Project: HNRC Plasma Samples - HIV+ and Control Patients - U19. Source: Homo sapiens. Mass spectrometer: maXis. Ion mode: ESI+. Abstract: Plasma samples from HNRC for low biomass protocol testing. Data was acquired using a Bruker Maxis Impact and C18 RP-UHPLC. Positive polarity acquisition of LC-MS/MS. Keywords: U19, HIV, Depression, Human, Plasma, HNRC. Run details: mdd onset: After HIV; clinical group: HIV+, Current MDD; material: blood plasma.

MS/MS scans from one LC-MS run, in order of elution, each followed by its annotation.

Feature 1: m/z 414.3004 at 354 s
{"peakList": {"95.0851": [0.36, "C7H11+"],"105.0702": [0.24, "C8H9+"],"107.0861": [0.32, "C8H11+"],"109.1015": [0.26, "C8H13+"],"119.0856": [0.28, "C9H11+"],"121.1016": [0.26, "C9H13+"],"133.1000": 0.35,"135.1172": [0.51, "C10H15+"],"145.1002": 0.30,"147.1173": [0.53, "C11H15+"],"149.1320": [0.43, "C11H17+"],"158.0820": [0.54, "C7H12NO3+"],"159.1188": 0.46,"161.1332": [0.48, "C12H17+"],"163.1493": [0.37, "C12H19+"],"173.1334": [0.34, "C13H17+"],"175.1485": [0.25, "C13H19+"],"177.1272": [0.26, "C12H17O+"],"185.1311": 0.22,"187.1490": [0.45, "C14H19+"],"189.1626": 0.25,"199.1472": 0.31,"201.1630": 0.65,"211.1472": 0.58,"213.1626": 0.26,"215.1801": [0.64, "C16H23+"],"225.1649": [0.31, "C17H21+"],"227.1813": 0.29,"229.1602": 0.36,"243.1753": [0.36, "C17H23O+"],"297.2574": [0.23, "C22H33+"],"321.2585": [1.00, "C24H33+"],"322.2583": 0.35,"339.2686": [0.93, "C24H35O+"],"340.2720": 0.27,"414.3008": [0.93, "precursor"]}}
Result: The ion is C26H40NO3+. Possibly formed in the source.

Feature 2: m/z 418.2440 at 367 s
{"peakList": {"83.0489": [0.05, "C5H7O+"],"101.0609": 0.23,"111.0441": [0.52, "C6H7O2+"],"119.0855": 0.04,"129.0548": [0.78, "C6H9O3+"],"130.0593": 0.07,"135.1170": 0.07,"147.0689": 0.05,"149.1310": 0.03,"153.0930": 0.04,"161.0941": 0.03,"183.1018": [0.39, "C10H15O3+"],"184.1040": 0.04,"201.1121": [1.00, "C10H17O4+"],"202.1144": 0.08,"255.1580": 0.06,"257.1074": 0.05,"289.0986": 0.03,"329.1658": 0.04,"357.1820": 0.06,"359.2173": 0.04,"363.1766": 0.03,"375.1824": 0.04,"376.2563": 0.22,"377.2659": 0.03,"385.1093": 0.04,"401.2175": [0.10, "C20H33O8+"]}}
Result: [M+NH4]+ of C20H32O8. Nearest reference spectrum (AA-BD)2 cylic, O=C1CCCCC(=O)OCCCCOC(=O)CCCCC(=O)OCCCCO1; the fit is partial, so an isomer is as likely.

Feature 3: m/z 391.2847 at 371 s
{"peakList": {"93.0689": 0.02,"107.0857": [0.05, "C8H11+"],"109.1029": 0.03,"119.0838": 0.03,"121.1012": [0.05, "C9H13+"],"133.1020": 0.03,"145.1009": [0.15, "C11H13+"],"147.1179": [0.06, "C11H15+"],"148.1191": 0.02,"149.1334": 0.03,"159.1171": [0.05, "C12H15+"],"161.1324": 0.02,"173.1345": 0.05,"199.1478": [0.05, "C15H19+"],"201.1644": [0.07, "C15H21+"],"209.1317": 0.07,"213.1669": 0.04,"215.1805": [0.05, "C16H23+"],"227.1779": 0.02,"245.1547": 0.03,"292.2009": 0.07,"293.1895": 0.04,"302.1888": [0.10, "C19H26O3+•"],"303.1909": 0.03,"309.2581": [0.25, "C23H33+"],"310.2629": 0.05,"319.2428": 0.03,"327.2703": 0.02,"337.2528": [0.07, "C24H33O+"],"338.2534": 0.02,"355.2622": [0.14, "C24H35O2+"],"356.2705": 0.04,"358.2468": 0.02,"376.2598": [1.00, "C23H36O4+•"],"377.2624": 0.13,"389.1955": 0.02}}
Result: [M+H]+ of C24H38O4: 12-Ketolithocholic acid, CC(CCC(=O)O)C1CCC2C3CCC4CC(O)CCC4(C)C3CC(=O)C12C, or an isomer much like it.
Chance of each structure for C24H38O4 [M+H]+: 12-Ketolithocholic acid, CC(CCC(=O)O)C1CCC2C3CCC4CC(O)CCC4(C)C3CC(=O)C12C 0.37; 7beta-Hydroxy-12-oxo-5beta-cholan-24-oic Acid, CC(CCC(=O)O)C1CCC2C3C(O)CC4CCCCC4(C)C3CC(=O)C12C 0.03; something else 0.60

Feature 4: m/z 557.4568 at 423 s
{"peakList": {"81.0709": [0.04, "C6H9+"],"95.0863": [0.05, "C7H11+"],"97.1006": [0.03, "C7H13+"],"109.1003": 0.03,"119.0851": [0.07, "C9H11+"],"121.1021": [0.03, "C9H13+"],"123.1164": [0.06, "C9H15+"],"131.0850": [0.06, "C10H11+"],"133.1019": [0.03, "C10H13+"],"135.1182": 0.03,"145.1014": [0.04, "C11H13+"],"147.1171": [0.05, "C11H15+"],"161.1328": [0.10, "C12H17+"],"173.1335": [0.04, "C13H17+"],"175.1486": [0.08, "C13H19+"],"187.1488": [0.06, "C14H19+"],"201.1657": 0.04,"231.2105": [0.04, "C17H27+"],"265.2155": [0.03, "C17H29O2+"],"279.2320": [0.05, "C18H31O2+"],"289.2128": 0.03,"303.2319": [0.06, "C20H31O2+"],"313.2563": 0.03,"317.2498": 0.06,"331.2624": [0.04, "C22H35O2+"],"387.3268": [0.05, "C26H43O2+"],"401.3414": [0.04, "C27H45O2+"],"415.3598": 0.06,"459.3479": [0.03, "C29H47O4+"],"473.3707": 0.03,"487.3746": 0.03,"521.4346": [0.14, "C36H57O2+"],"522.4391": 0.05,"539.4474": [0.12, "C36H59O3+"],"540.4511": 0.03,"557.4564": [1.00, "precursor"]}}
Result: Best ion formula, uncertain: C36H61O4+.

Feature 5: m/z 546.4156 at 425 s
{"peakList": {"86.0598": [0.05, "C4H8NO+"],"107.0835": 0.02,"133.0997": 0.03,"137.0974": 0.03,"154.1227": [1.00, "C9H16NO+"],"155.1241": 0.07,"172.1349": 0.08,"201.1680": 0.03,"229.1962": 0.02,"297.2207": 0.03,"321.2581": 0.14,"339.2700": [0.18, "C24H35O+"],"340.2753": 0.03,"507.3421": 0.02,"510.3955": [0.33, "C33H52NO3+"],"511.3979": 0.13,"512.4028": 0.03,"526.3869": 0.04,"528.4030": 0.11,"529.4059": 0.03,"546.4079": 0.03}}
Result: C33H56NO5+; most likely C33H55NO5 as [M+H]+. No structure assigned. Likely class: Steroids and steroid derivatives.
Chance of each structure for C33H55NO5 [M+H]+: Deoxycholic acid-gabapentin, CC(CCC(=O)NCC1(CC(=O)O)CCCCC1)C1CCC2C3CCC4CC(O)CCC4(C)C3CC(O)C12C (in silico) 0.20; CC(CCC(=O)NCC1(CC(=O)O)CCCCC1)C1CCC2C3C(O)CC4CC(O)CCC4(C)C3CCC12C 0.10; something else 0.70

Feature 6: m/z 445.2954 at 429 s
{"peakList": {"99.0453": 0.05,"107.0860": 0.04,"109.1009": [0.06, "C8H13+"],"119.0866": 0.03,"121.1029": 0.08,"127.0400": 0.03,"129.0555": 0.02,"133.1014": [0.05, "C10H13+"],"135.1177": 0.04,"143.0842": 0.03,"145.1020": [0.06, "C11H13+"],"146.1061": 0.02,"147.1168": [0.10, "C11H15+"],"151.1110": [0.05, "C10H15O+"],"157.1013": [0.22, "C12H13+"],"159.1182": 0.17,"160.1196": 0.04,"161.1331": 0.03,"171.1152": 0.06,"173.1338": 0.06,"175.1122": [0.12, "C12H15O+"],"176.1155": 0.02,"197.1342": 0.07,"211.1476": [0.06, "C16H19+"],"212.1507": 0.02,"213.1662": 0.03,"225.1606": 0.02,"253.1949": [0.82, "C19H25+"],"254.2005": 0.22,"255.2062": 0.04,"271.2064": [1.00, "C19H27O+"],"272.2083": 0.18,"365.1773": 0.05,"389.2051": 0.06,"427.2878": 0.03,"445.2919": [0.05, "precursor"]}}
Result: C27H41O5+; most likely C27H40O5 as [M+H]+. No structure assigned. Likely class: Steroids and steroid derivatives.

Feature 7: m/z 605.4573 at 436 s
{"peakList": {"79.0547": [0.12, "C6H7+"],"93.0705": [0.14, "C7H9+"],"95.0857": [0.10, "C7H11+"],"117.0696": [0.21, "C9H9+"],"119.0862": [0.15, "C9H11+"],"121.1008": [0.23, "C9H13+"],"131.0850": [0.23, "C10H11+"],"133.1010": [0.21, "C10H13+"],"143.0853": [0.11, "C11H11+"],"145.1022": [0.17, "C11H13+"],"147.1187": 0.11,"149.0954": [0.17, "C10H13O+"],"157.1026": 0.22,"161.1330": [0.12, "C12H17+"],"163.1487": [0.12, "C12H19+"],"169.1028": 0.11,"179.1072": [0.11, "C11H15O2+"],"183.1173": [0.21, "C14H15+"],"199.1469": 0.14,"207.1192": 0.13,"213.1301": 0.11,"213.1645": [0.15, "C16H21+"],"219.1132": 0.10,"229.1243": 0.12,"239.1823": 0.10,"241.1967": 0.10,"247.1475": [0.11, "C19H19+"],"289.2177": [0.13, "C19H29O2+"],"303.2330": [0.26, "C20H31O2+"],"341.2472": [0.19, "C23H33O2+"],"367.2642": [0.14, "C25H35O2+"],"393.2838": 0.10,"407.2910": 0.10,"478.3792": [0.11, "C33H50O2+•"],"569.4349": [0.11, "C40H57O2+"],"605.4570": [1.00, "precursor"]}}
Result: The ion is C40H61O4+.

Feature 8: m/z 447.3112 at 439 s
{"peakList": {"81.0698": 0.03,"93.0698": [0.04, "C7H9+"],"99.0457": 0.04,"105.0703": [0.04, "C8H9+"],"119.0829": 0.02,"121.1009": [0.04, "C9H13+"],"125.0993": 0.02,"133.1009": [0.06, "C10H13+"],"145.1011": [0.07, "C11H13+"],"147.1166": [0.15, "C11H15+"],"159.1186": 0.11,"161.1333": [0.14, "C12H17+"],"162.1384": 0.03,"173.1315": 0.07,"174.1338": 0.03,"175.1480": 0.03,"185.1353": 0.06,"199.1449": 0.04,"213.1630": 0.05,"225.0460": 0.02,"253.1914": 0.07,"254.2022": 0.03,"255.2115": [1.00, "C19H27+"],"256.2145": 0.32,"271.2058": [0.11, "C19H27O+"],"273.2217": [0.71, "C19H29O+"],"274.2244": 0.17,"341.1776": 0.11,"342.1801": 0.03,"359.1906": 0.13,"361.2040": 0.05,"366.1904": 0.02,"367.1869": 0.03,"385.2027": 0.04,"389.2098": 0.05,"447.3110": [0.08, "precursor"]}}
Result: C27H43O5+; most likely C27H42O5 as [M+H]+. No structure assigned.
Chance of each structure for C27H42O5 [M+H]+: CC1COC2(OC3CC4C5CCC6CC(O)CCC6(C)C5CCC4(C)C3C2C)C(O)C1=O 0.30; CC1C2C(CC3C4CCC5CC(O)CCC5(C)C4CCC32C)OC12CCC(C(=O)O)CO2 (in silico) 0.04; something else 0.66

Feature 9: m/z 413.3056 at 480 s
{"peakList": {"93.0704": [0.12, "C7H9+"],"95.0867": 0.22,"97.0983": 0.09,"107.0881": 0.10,"109.0994": 0.10,"121.1037": 0.11,"135.1171": [0.31, "C10H15+"],"136.1215": 0.07,"147.0821": 0.11,"149.0957": [0.13, "C10H13O+"],"149.1343": 0.13,"151.1122": [0.11, "C10H15O+"],"157.1003": 0.08,"161.0963": [0.45, "C11H13O+"],"161.1323": [0.07, "C12H17+"],"163.1114": [0.21, "C11H15O+"],"171.1153": 0.08,"173.0950": 0.14,"175.1116": [0.35, "C12H15O+"],"175.1537": 0.08,"191.1793": [0.10, "C14H23+"],"201.1634": [0.08, "C15H21+"],"215.1438": [0.14, "C15H19O+"],"219.1726": 0.06,"221.1520": 0.08,"230.1580": 0.06,"255.1731": 0.07,"269.1898": [0.11, "C19H25O+"],"277.2166": [0.79, "C18H29O2+"],"278.2198": 0.16,"355.2249": 0.16,"367.3002": [0.44, "C26H39O+"],"368.3073": 0.06,"395.2944": [0.29, "C27H39O2+"],"396.3002": 0.07,"413.3061": [1.00, "precursor"]}}
Result: The ion is C27H41O3+. Likely class: Steroids and steroid derivatives.

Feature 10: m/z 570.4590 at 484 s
{"peakList": {"89.0592": [0.71, "C4H9O2+"],"133.0863": [1.00, "C6H13O3+"],"134.0884": 0.14,"177.1123": [0.48, "C8H17O4+"],"178.1148": 0.11,"239.1503": 0.10,"327.2014": [0.11, "C14H31O8+"],"371.2271": [0.59, "C16H35O9+"]}}
Result: C29H64NO9+; most likely C29H60O9 as [M+NH4]+. No structure assigned. Likely class: Organooxygen compounds.
Chance of each structure for C29H60O9 [M+NH4]+: CCCCCCCCCCCC(C)OCCOCCOCCOCCOCCOCCOCCOCCO 0.26; CCCCCCCCCCCCCOCCOCCOCCOCCOCCOCCOCCOCCO 0.14; CCCCCCCCCCC(CC)OCCOCCOCCOCCOCCOCCOCCOCCO (in silico) 0.04; CCCCCCC(CCCCCC)OCCOCCOCCOCCOCCOCCOCCOCCO (in silico) 0.03; something else 0.53
